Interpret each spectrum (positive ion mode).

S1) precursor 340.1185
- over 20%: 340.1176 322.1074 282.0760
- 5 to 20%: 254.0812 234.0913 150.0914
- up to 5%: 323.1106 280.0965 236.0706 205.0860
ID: C19H18NO5+; most likely C19H17NO5 as [M+H]+. No structure assigned. Confidence 0.85. Retention 3.0 min.
Annotated peaks: 340.1176 C19H18NO5+ precursor; 322.1074 C19H16NO4+ loss of H2O; 282.0760 C16H12NO4+ loss of C3H6O; 280.0965 C17H14NO3+ loss of C2H4O2; 254.0812 C15H12NO3+ loss of C4H6O2; 236.0706 C15H10NO2+; 234.0913 C16H12NO+; 205.0860 C12H13O3+; 150.0914 C9H12NO+

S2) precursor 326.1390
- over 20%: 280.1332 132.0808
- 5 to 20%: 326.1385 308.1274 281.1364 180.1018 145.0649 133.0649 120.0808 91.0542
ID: C19H20NO4+; most likely C19H19NO4 as [M+H]+. No structure assigned. Confidence 0.83. Retention 3.8 min.
Annotated peaks: 326.1385 C19H20NO4+ precursor; 308.1274 C19H18NO3+ loss of H2O; 280.1332 C18H18NO2+ loss of CH2O2; 180.1018 C10H14NO2+; 145.0649 C10H9O+; 133.0649 C9H9O+; 132.0808 C9H10N+; 120.0808 C8H10N+; 91.0542 C7H7+

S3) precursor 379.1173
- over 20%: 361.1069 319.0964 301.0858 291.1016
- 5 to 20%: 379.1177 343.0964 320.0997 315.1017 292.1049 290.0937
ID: The ion is C22H19O6+. Confidence 1.00. Retention 3.4 min.
Annotated peaks: 379.1177 C22H19O6+ precursor; 361.1069 C22H17O5+ loss of H2O; 343.0964 C22H15O4+ loss of 2 H2O; 319.0964 C20H15O4+ loss of C2H4O2; 315.1017 C21H15O3+ loss of CH2O2 + H2O; 301.0858 C20H13O3+ loss of C2H6O3; 291.1016 C19H15O3+ loss of C3H4O3; 290.0937 C19H14O3+•

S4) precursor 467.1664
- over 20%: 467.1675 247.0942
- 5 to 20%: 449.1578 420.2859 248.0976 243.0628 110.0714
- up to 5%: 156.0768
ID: C24H28NaO8+; most likely C24H28O8 as [M+Na]+. No structure assigned. Likely class: Furanoid lignans. Confidence 0.97. Retention 4.1 min.
Annotated peaks: 467.1675 C24H28NaO8+ precursor; 449.1578 C24H26NaO7+ loss of H2O; 247.0942 C12H16NaO4+; 243.0628 C12H12NaO4+

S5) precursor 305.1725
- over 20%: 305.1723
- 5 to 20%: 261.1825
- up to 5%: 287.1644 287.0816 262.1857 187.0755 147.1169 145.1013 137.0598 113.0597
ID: C16H26NaO4+; most likely C16H26O4 as [M+Na]+. No structure assigned. Confidence 0.91. Retention 4.1 min.
Annotated peaks: 305.1723 C16H26NaO4+ precursor; 261.1825 C15H26NaO2+ loss of CO2; 147.1169 C11H15+; 145.1013 C11H13+; 137.0598 C8H9O2+; 113.0597 C6H9O2+

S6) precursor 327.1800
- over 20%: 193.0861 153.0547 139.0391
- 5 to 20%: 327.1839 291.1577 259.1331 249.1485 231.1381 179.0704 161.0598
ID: The ion is C17H27O6+. Confidence 0.99. Retention 4.2 min.
Annotated peaks: 327.1839 C17H27O6+ precursor; 259.1331 C16H19O3+ loss of CH8O3; 249.1485 C15H21O3+ loss of C2H6O3; 231.1381 C15H19O2+ loss of C2H8O4; 193.0861 C11H13O3+; 179.0704 C10H11O3+; 161.0598 C10H9O2+; 153.0547 C8H9O3+; 139.0391 C7H7O3+

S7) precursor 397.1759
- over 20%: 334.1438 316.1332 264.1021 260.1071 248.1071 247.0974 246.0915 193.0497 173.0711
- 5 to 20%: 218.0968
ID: C22H25N2O5+; most likely C22H24N2O5 as [M+H]+. No structure assigned. Confidence 0.94. Retention 3.2 min.
Annotated peaks: 334.1438 C21H20NO3+ loss of CH5NO2; 316.1332 C21H18NO2+ loss of CH7NO3; 264.1021 C17H14NO2+; 260.1071 C18H14NO+; 248.1071 C17H14NO+; 246.0915 C17H12NO+; 218.0968 C16H12N+; 193.0497 C10H9O4+; 173.0711 C10H9N2O+

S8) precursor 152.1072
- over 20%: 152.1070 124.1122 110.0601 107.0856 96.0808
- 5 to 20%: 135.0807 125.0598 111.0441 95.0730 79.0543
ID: The ion is C9H14NO+. Confidence 1.00. Retention 2.8 min.
Annotated peaks: 152.1070 C9H14NO+ precursor; 135.0807 C9H11O+ loss of NH3; 124.1122 C8H14N+ loss of CO; 110.0601 C6H8NO+ loss of C3H6; 107.0856 C8H11+ loss of CH3NO; 96.0808 C6H10N+ loss of C3H4O; 79.0543 C6H7+ loss of C3H7NO

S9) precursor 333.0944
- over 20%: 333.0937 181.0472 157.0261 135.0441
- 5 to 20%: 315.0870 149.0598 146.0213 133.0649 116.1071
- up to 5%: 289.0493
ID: C15H18NaO7+; most likely C15H18O7 as [M+Na]+. No structure assigned. Likely class: Benzene and substituted derivatives. Confidence 0.96. Retention 2.7 min.
Annotated peaks: 333.0937 C15H18NaO7+ precursor; 181.0472 C7H10NaO4+; 157.0261 C8H6NaO2+; 149.0598 C9H9O2+; 135.0441 C8H7O2+; 133.0649 C9H9O+

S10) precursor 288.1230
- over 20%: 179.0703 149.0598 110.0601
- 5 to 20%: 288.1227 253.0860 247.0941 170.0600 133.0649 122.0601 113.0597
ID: The ion is C16H18NO4+. Confidence 1.00. Retention 2.8 min.
Annotated peaks: 288.1227 C16H18NO4+ precursor; 253.0860 C16H13O3+ loss of H2O + NH3; 179.0703 C10H11O3+; 170.0600 C11H8NO+; 149.0598 C9H9O2+; 133.0649 C9H9O+; 122.0601 C7H8NO+; 113.0597 C6H9O2+; 110.0601 C6H8NO+

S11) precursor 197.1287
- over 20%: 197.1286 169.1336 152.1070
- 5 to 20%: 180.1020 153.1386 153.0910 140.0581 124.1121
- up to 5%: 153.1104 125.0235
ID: The ion is C10H17N2O2+. Confidence 1.00. Retention 2.7 min.
Annotated peaks: 197.1286 C10H17N2O2+ precursor; 180.1020 C10H14NO2+ loss of NH3; 169.1336 C9H17N2O+ loss of CO; 153.1386 C9H17N2+ loss of CO2; 153.0910 C9H13O2+ loss of CH4N2; 152.1070 C9H14NO+ loss of CH3NO; 140.0581 C6H8N2O2+•; 124.1121 C8H14N+ loss of C2H3NO2

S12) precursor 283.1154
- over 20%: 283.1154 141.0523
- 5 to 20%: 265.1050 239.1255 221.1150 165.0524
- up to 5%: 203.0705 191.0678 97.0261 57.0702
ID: C12H20NaO6+; most likely C12H20O6 as [M+Na]+. No structure assigned. Confidence 0.99. Retention 2.2 min.
Annotated peaks: 283.1154 C12H20NaO6+ precursor; 265.1050 C12H18NaO5+ loss of H2O; 239.1255 C11H20NaO4+ loss of CO2; 221.1150 C11H18NaO3+ loss of CH2O3; 191.0678 C9H12NaO3+ loss of C3H8O3; 165.0524 C7H10NaO3+; 141.0523 C5H10NaO3+; 97.0261 C3H6NaO2+; 57.0702 C4H9+

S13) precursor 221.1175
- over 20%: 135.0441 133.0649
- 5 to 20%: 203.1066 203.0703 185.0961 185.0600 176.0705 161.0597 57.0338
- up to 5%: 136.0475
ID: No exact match. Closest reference: Knemolic acid B, O=C(O)c1c(O)cccc1CCCCCCc1ccc2c(c1)OCO2 ([M+H-H2O]+ 325.1434), shifted by -104.0262 (-C7H4O). That gives C13H17O3+. The link is tentative. Retention 3.0 min.
Annotated peaks: 203.1066 C13H15O2+ loss of H2O; 185.0961 C13H13O+ loss of 2 H2O; 161.0597 C10H9O2+ loss of C3H8O; 135.0441 C8H7O2+ loss of C5H10O; 133.0649 C9H9O+ loss of C4H8O2; 57.0338 C3H5O+

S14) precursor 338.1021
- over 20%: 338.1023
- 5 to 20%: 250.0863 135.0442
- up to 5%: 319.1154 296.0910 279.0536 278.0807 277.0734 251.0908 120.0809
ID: The ion is C19H16NO5+. Confidence 1.00. Retention 2.8 min.
Annotated peaks: 338.1023 C19H16NO5+ precursor; 296.0910 C17H14NO4+ loss of C2H2O; 278.0807 C17H12NO3+ loss of C2H4O2; 277.0734 C17H11NO3+•; 250.0863 C16H12NO2+ loss of C3H4O3; 135.0442 C8H7O2+; 120.0809 C8H10N+

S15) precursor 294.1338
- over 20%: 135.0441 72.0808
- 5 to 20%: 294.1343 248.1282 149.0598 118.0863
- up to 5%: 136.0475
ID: C15H20NO5+; most likely C15H19NO5 as [M+H]+. No structure assigned. Likely class: Carboxylic acids and derivatives. Confidence 0.97. Retention 3.3 min.
Structure candidates for C15H19NO5 [M+H]+, most likely first: 0.45 CC(C)C(NC(=O)CCc1ccc2c(c1)OCO2)C(=O)O; 0.55 something else
Annotated peaks: 294.1343 C15H20NO5+ precursor; 248.1282 C14H18NO3+ loss of CH2O2; 149.0598 C9H9O2+; 135.0441 C8H7O2+; 118.0863 C5H12NO2+; 72.0808 C4H10N+

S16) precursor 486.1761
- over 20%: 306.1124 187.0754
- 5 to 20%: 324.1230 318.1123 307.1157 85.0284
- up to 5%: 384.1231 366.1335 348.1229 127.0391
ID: C25H28NO9+; most likely C25H27NO9 as [M+H]+. No structure assigned. Confidence 0.98. Retention 3.7 min.
Annotated peaks: 348.1229 C21H18NO4+; 324.1230 C19H18NO4+; 318.1123 C20H16NO3+; 306.1124 C19H16NO3+; 187.0754 C12H11O2+; 85.0284 C4H5O2+

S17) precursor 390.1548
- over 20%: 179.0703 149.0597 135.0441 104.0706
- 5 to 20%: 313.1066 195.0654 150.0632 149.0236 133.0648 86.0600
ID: The ion is C20H24NO7+. Confidence 1.00. Retention 4.1 min.
Annotated peaks: 313.1066 C18H17O5+ loss of C2H7NO2; 195.0654 C10H11O4+; 179.0703 C10H11O3+; 149.0597 C9H9O2+; 149.0236 C8H5O3+; 135.0441 C8H7O2+; 133.0648 C9H9O+

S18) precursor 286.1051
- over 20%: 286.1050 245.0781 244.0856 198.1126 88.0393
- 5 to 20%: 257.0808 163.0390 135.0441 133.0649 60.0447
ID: The ion is C14H17NNaO4+. This ion alone may not settle the call. Confidence 0.92. Retention 2.6 min.
Annotated peaks: 286.1050 C14H17NNaO4+ precursor; 245.0781 C12H14NaO4+ loss of C2H3N; 198.1126 C10H16NO3+ loss of C4HNaO; 163.0390 C9H7O3+; 135.0441 C8H7O2+; 133.0649 C9H9O+; 88.0393 C3H6NO2+; 60.0447 C2H6NO+

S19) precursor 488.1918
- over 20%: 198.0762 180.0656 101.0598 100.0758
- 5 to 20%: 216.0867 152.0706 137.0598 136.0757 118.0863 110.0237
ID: Level 4: C25H30NO9+. Retention 3.3 min.
Annotated peaks: 216.0867 C9H14NO5+; 198.0762 C9H12NO4+; 180.0656 C9H10NO3+; 152.0706 C8H10NO2+; 137.0598 C8H9O2+; 136.0757 C8H10NO+; 118.0863 C5H12NO2+; 110.0237 C5H4NO2+; 101.0598 C5H9O2+; 100.0758 C5H10NO+

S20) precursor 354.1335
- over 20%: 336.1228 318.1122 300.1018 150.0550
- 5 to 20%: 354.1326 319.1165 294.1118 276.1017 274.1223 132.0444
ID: Best ion formula, uncertain: C20H20NO5+. Confidence 0.86. Retention 3.7 min.
Annotated peaks: 354.1326 C20H20NO5+ precursor; 336.1228 C20H18NO4+ loss of H2O; 318.1122 C20H16NO3+ loss of 2 H2O; 300.1018 C20H14NO2+ loss of 3 H2O; 294.1118 C18H16NO3+ loss of C2H4O2; 276.1017 C18H14NO2+ loss of C2H6O3; 274.1223 C19H16NO+ loss of CH4O4; 150.0550 C8H8NO2+; 132.0444 C8H6NO+

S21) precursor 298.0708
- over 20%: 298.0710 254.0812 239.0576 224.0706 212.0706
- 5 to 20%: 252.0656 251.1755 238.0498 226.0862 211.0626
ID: C16H12NO5+; most likely C16H11NO5 as [M+H]+. No structure assigned. Confidence 0.72. Retention 4.1 min.
Annotated peaks: 298.0710 C16H12NO5+ precursor; 254.0812 C15H12NO3+ loss of CO2; 252.0656 C15H10NO3+ loss of CH2O2; 239.0576 C14H9NO3+•; 238.0498 C14H8NO3+ loss of C2H4O2; 226.0862 C14H12NO2+ loss of C2O3; 224.0706 C14H10NO2+ loss of C2H2O3; 212.0706 C13H10NO2+ loss of C3H2O3; 211.0626 C13H9NO2+•

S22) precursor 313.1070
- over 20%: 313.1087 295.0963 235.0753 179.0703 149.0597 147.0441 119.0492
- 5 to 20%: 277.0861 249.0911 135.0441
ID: The ion is C18H17O5+. Confidence 1.00. Retention 3.8 min.
Annotated peaks: 313.1087 C18H17O5+ precursor; 295.0963 C18H15O4+ loss of H2O; 277.0861 C18H13O3+ loss of 2 H2O; 249.0911 C17H13O2+ loss of CH2O2 + H2O; 235.0753 C16H11O2+ loss of C2H6O3; 179.0703 C10H11O3+; 149.0597 C9H9O2+; 147.0441 C9H7O2+; 135.0441 C8H7O2+; 119.0492 C8H7O+

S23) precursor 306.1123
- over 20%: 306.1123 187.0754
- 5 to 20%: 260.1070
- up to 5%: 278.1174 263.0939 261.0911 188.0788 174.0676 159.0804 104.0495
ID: Best ion formula, uncertain: C19H16NO3+. Confidence 0.79. Retention 4.1 min.
Annotated peaks: 306.1123 C19H16NO3+ precursor; 278.1174 C18H16NO2+ loss of CO; 263.0939 C17H13NO2+•; 261.0911 C18H13O2+ loss of CH3NO; 260.1070 C18H14NO+ loss of CH2O2; 187.0754 C12H11O2+; 159.0804 C11H11O+; 104.0495 C7H6N+

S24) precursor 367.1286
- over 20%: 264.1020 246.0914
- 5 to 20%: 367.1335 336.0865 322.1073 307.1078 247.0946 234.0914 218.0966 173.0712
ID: C20H19N2O5+; most likely C20H18N2O5 as [M+H]+. No structure assigned. Confidence 0.94. Retention 3.2 min.
Annotated peaks: 336.0865 C19H14NO5+ loss of CH5N; 322.1073 C19H16NO4+ loss of CH3NO; 307.1078 C18H15N2O3+ loss of C2H4O2; 264.1020 C17H14NO2+; 246.0914 C17H12NO+; 234.0914 C16H12NO+; 218.0966 C16H12N+; 173.0712 C10H9N2O+

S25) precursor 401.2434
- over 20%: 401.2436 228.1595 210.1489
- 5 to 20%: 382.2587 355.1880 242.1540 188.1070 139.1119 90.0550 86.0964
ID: Best ion formula, uncertain: C23H33N2O4+. Confidence 0.67. Retention 4.2 min.
Annotated peaks: 401.2436 C23H33N2O4+ precursor; 242.1540 C16H20NO+; 228.1595 C12H22NO3+; 210.1489 C12H20NO2+; 188.1070 C12H14NO+; 139.1119 C9H15O+; 90.0550 C3H8NO2+; 86.0964 C5H12N+

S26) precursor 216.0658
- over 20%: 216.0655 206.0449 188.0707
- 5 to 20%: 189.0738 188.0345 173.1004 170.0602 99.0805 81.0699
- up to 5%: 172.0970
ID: The ion is C12H10NO3+. This ion alone may not settle the call. Confidence 0.97. Retention 3.2 min.
Annotated peaks: 216.0655 C12H10NO3+ precursor; 188.0707 C11H10NO2+ loss of CO; 188.0345 C10H6NO3+ loss of C2H4; 170.0602 C11H8NO+ loss of CH2O2

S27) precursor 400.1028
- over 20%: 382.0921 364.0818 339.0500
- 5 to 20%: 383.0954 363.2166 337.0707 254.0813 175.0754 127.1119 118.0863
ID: Best ion formula, uncertain: C20H18NO8+. Confidence 0.59. Retention 3.4 min.
Annotated peaks: 382.0921 C20H16NO7+ loss of H2O; 364.0818 C20H14NO6+ loss of 2 H2O; 339.0500 C18H11O7+ loss of C2H7NO; 337.0707 C19H13O6+ loss of CH5NO2; 254.0813 C15H12NO3+; 175.0754 C11H11O2+

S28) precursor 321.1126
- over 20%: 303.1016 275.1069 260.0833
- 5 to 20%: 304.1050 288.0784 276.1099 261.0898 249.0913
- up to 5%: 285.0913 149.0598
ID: Level 3: related to the [M+H]+ ion of Tetrangomycin, CC1(O)CC(=O)c2c(ccc3c2C(=O)c2cccc(O)c2C3=O)C1, with +CH2 -O (-1.9793 Da). Formula C20H16O4, [M+H]+. The formula is firmer than the structure. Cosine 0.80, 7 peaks. Retention 3.3 min.
Annotated peaks: 303.1016 C20H15O3+ loss of H2O; 285.0913 C20H13O2+ loss of 2 H2O; 275.1069 C19H15O2+ loss of CH2O2; 260.0833 C18H12O2+•; 249.0913 C17H13O2+ loss of C3H4O2

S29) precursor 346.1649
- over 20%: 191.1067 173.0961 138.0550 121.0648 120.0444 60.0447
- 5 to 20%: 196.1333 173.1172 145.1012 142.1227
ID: The ion is C19H24NO5+. Confidence 0.99. Retention 3.9 min.
Annotated peaks: 196.1333 C11H18NO2+; 191.1067 C12H15O2+; 173.1172 C9H17O3+; 173.0961 C12H13O+; 145.1012 C11H13+; 142.1227 C8H16NO+; 138.0550 C7H8NO2+; 121.0648 C8H9O+; 120.0444 C7H6NO+; 60.0447 C2H6NO+

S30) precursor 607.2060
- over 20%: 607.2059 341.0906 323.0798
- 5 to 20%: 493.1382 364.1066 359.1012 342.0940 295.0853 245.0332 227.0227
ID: Formula C28H27FN8O7 ([M+H]+), rings plus double bonds: 19. No structure assigned. Retention 3.1 min.
Annotated peaks: 607.2059 C28H28FN8O7+ precursor; 295.0853 C13H8FN8+

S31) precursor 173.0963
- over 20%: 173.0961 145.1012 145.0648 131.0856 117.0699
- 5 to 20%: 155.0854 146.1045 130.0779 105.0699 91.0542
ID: The ion is C12H13O+. Confidence 1.00. Retention 3.1 min.
Annotated peaks: 173.0961 C12H13O+ precursor; 155.0854 C12H11+ loss of H2O; 145.1012 C11H13+ loss of CO; 145.0648 C10H9O+ loss of C2H4; 131.0856 C10H11+ loss of C2H2O; 117.0699 C9H9+ loss of C3H4O; 105.0699 C8H9+ loss of C4H4O; 91.0542 C7H7+ loss of C5H6O

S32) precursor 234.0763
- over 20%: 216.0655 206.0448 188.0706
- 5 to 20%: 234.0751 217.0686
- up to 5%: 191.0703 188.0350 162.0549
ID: C12H12NO4+; most likely C12H11NO4 as [M+H]+. No structure assigned. Confidence 0.97. Retention 3.2 min.
Annotated peaks: 234.0751 C12H12NO4+ precursor; 216.0655 C12H10NO3+ loss of H2O; 206.0448 C10H8NO4+ loss of C2H4; 191.0703 C11H11O3+ loss of HNCO; 188.0706 C11H10NO2+ loss of CH2O2; 188.0350 C10H6NO3+ loss of C2H6O

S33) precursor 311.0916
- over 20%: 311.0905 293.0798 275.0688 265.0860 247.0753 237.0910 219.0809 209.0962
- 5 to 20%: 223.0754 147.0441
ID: The ion is C18H15O5+. Confidence 1.00. Retention 3.6 min.
Annotated peaks: 311.0905 C18H15O5+ precursor; 265.0860 C17H13O3+ loss of CH2O2; 247.0753 C17H11O2+ loss of CH2O2 + H2O; 237.0910 C16H13O2+ loss of C2H2O3; 223.0754 C15H11O2+ loss of C3H4O3; 219.0809 C16H11O+ loss of C2H4O4; 209.0962 C15H13O+; 147.0441 C9H7O2+

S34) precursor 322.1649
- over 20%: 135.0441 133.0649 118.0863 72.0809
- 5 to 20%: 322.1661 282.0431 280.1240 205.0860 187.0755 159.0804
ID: C17H24NO5+; most likely C17H23NO5 as [M+H]+. No structure assigned. Confidence 0.95. Retention 2.7 min.
Annotated peaks: 322.1661 C17H24NO5+ precursor; 205.0860 C12H13O3+; 187.0755 C12H11O2+; 159.0804 C11H11O+; 135.0441 C8H7O2+; 133.0649 C9H9O+; 118.0863 C5H12NO2+; 72.0809 C4H10N+

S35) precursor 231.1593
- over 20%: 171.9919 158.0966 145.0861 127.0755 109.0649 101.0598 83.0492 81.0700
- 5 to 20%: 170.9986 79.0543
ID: The ion is C12H23O4+. Confidence 1.00. Retention 2.3 min.
Annotated peaks: 145.0861 C7H13O3+ loss of C5H10O; 127.0755 C7H11O2+; 109.0649 C7H9O+; 101.0598 C5H9O2+; 83.0492 C5H7O+; 81.0700 C6H9+; 79.0543 C6H7+

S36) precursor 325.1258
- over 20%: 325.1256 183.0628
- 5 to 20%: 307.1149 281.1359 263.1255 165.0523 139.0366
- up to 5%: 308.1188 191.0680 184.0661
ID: C14H22NaO7+; most likely C14H22O7 as [M+Na]+. No structure assigned. Confidence 0.99. Retention 3.3 min.
Annotated peaks: 325.1256 C14H22NaO7+ precursor; 307.1149 C14H20NaO6+ loss of H2O; 281.1359 C13H22NaO5+ loss of CO2; 263.1255 C13H20NaO4+ loss of CH2O3; 191.0680 C9H12NaO3+; 183.0628 C7H12NaO4+; 165.0523 C7H10NaO3+; 139.0366 C5H8NaO3+

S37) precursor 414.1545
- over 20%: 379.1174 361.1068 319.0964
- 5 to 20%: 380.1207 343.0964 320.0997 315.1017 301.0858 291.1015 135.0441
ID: C22H24NO7+; most likely C22H20O7 as [M+NH4]+. No structure assigned. Confidence 0.99. Retention 3.4 min.
Annotated peaks: 379.1174 C22H19O6+ loss of H2O + NH3; 361.1068 C22H17O5+ loss of 2 H2O + NH3; 343.0964 C22H15O4+ loss of H9NO3; 319.0964 C20H15O4+ loss of C2H9NO3; 315.1017 C21H15O3+ loss of CH9NO4; 301.0858 C20H13O3+; 291.1015 C19H15O3+; 135.0441 C8H7O2+

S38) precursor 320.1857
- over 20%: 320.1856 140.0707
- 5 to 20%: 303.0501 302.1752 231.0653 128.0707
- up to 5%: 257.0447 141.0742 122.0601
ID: The ion is C18H26NO4+. Confidence 0.99. Retention 3.6 min.
Annotated peaks: 320.1856 C18H26NO4+ precursor; 302.1752 C18H24NO3+ loss of H2O; 140.0707 C7H10NO2+; 128.0707 C6H10NO2+

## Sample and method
Source: Alternaria
Instrument: Q Exactive
Extract: ethyl acetate
Material: fungal culture extract
Time: 3 weeks
Method: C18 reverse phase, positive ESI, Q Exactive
Data set: Chemical and Genetic Fungal Diversity
